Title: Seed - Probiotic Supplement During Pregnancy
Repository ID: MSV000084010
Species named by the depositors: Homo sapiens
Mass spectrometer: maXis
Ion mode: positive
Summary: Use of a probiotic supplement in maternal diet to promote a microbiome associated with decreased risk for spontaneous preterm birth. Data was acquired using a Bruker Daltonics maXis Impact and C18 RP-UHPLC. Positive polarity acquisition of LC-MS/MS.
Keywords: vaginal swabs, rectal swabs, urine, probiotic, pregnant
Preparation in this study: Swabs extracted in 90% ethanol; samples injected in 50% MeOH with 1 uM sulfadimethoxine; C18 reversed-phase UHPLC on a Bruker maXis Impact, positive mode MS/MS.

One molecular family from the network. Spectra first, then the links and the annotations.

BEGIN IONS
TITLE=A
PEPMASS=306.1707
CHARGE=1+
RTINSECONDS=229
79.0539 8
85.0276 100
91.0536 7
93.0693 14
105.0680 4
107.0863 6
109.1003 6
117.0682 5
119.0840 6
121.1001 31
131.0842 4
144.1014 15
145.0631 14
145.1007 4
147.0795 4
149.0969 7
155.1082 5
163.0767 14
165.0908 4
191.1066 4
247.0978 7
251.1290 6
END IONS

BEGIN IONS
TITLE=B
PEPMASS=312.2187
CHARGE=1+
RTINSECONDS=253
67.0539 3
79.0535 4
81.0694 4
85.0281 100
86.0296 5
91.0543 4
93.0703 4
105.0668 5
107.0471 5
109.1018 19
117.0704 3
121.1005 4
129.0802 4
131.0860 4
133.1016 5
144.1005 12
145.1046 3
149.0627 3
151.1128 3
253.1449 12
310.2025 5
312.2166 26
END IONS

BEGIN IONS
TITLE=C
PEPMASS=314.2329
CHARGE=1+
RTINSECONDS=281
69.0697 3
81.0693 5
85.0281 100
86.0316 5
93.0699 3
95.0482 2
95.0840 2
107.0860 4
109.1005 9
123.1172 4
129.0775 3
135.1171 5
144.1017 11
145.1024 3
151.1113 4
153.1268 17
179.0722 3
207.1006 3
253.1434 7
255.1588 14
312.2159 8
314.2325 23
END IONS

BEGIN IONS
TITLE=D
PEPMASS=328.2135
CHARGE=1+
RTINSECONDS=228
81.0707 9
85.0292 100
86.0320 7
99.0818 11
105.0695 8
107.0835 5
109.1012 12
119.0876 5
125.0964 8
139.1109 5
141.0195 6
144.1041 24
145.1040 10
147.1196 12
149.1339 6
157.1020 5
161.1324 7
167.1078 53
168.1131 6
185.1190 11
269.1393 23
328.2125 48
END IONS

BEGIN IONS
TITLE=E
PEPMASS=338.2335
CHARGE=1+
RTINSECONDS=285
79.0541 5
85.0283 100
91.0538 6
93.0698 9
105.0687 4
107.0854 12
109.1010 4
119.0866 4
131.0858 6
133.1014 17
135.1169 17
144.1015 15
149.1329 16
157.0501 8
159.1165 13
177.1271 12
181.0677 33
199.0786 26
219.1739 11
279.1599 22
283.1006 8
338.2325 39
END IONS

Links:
C = B +H2 (2.0142)
E = B +C2H2 (26.0148)
D = B +O (15.9948)
B = A +H6 (6.0479)

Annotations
C: Fragments: 255.1588 C14H23O4+, 153.1268 C10H17O+, 85.0281 C4H5O2+. [M+H]+ of CAR 10:1, C17H31NO4 (rule-based lipid annotation). Double-bond position and branching are not determined.
B: Ion formula C17H30NO4+; adduct and structure open. Class: Fatty Acyls.
E: Peaks explained: 279.1599 C16H23O4+, 149.1329 C11H17+, 144.1015 C7H14NO2+, 135.1169 C10H15+, 133.1014 C10H13+, 85.0283 C4H5O2+. Lipid: CAR 12:3 (C19H31NO4, [M+H]+). Double-bond position and branching are not determined.
D: Fragments are those of a acylcarnitine. Mass fits CAR 10:2;O, C17H29NO5, as [M+H]+. The places of the oxygens and of any double bond are not determined.
A: Ion formula C17H24NO4+; adduct and structure open.
